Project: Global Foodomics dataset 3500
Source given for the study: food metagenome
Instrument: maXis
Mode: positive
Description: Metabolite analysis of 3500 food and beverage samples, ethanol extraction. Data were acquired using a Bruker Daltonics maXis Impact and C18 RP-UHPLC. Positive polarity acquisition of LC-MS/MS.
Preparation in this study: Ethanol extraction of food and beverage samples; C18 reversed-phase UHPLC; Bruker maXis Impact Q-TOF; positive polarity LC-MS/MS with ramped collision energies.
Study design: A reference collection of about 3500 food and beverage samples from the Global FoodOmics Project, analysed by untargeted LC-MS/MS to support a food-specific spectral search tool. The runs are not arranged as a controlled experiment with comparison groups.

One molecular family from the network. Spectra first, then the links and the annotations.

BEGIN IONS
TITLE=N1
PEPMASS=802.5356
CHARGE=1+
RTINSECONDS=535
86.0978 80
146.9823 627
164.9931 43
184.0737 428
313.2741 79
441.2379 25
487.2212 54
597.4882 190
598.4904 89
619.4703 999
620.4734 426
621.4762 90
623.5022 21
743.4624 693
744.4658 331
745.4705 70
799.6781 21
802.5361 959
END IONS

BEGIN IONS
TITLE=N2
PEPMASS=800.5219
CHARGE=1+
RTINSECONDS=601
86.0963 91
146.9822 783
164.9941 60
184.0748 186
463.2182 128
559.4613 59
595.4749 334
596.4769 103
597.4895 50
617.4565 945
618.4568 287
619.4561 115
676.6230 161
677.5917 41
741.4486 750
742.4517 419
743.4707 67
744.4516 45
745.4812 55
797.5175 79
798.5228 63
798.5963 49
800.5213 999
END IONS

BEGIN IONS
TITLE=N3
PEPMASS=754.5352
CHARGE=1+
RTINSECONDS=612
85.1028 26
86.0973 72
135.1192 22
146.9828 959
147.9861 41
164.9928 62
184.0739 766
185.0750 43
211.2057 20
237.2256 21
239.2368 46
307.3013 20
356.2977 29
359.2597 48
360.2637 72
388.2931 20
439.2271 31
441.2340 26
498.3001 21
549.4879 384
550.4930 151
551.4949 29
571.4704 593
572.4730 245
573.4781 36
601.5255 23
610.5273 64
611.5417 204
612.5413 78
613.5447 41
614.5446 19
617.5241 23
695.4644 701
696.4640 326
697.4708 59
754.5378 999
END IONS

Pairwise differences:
N2 to N1: +2.0137, +H2
N3 to N1: +48.0004, +C4

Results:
N1: C44H78NNaO8P+; most likely C44H78NO8P as [M+Na]+. No structure assigned. Class: Glycerophospholipids.
N2: C44H76NNaO8P+; most likely C44H76NO8P as [M+Na]+. No structure assigned. Class: Glycerophospholipids.
N3: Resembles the [M+Na]+ spectrum of PC 34:1 (m/z 782.5670); the precursor differs by -C2H4. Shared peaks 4, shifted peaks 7. So [M+Na]+ of C40H78NO8P. The link is tentative.
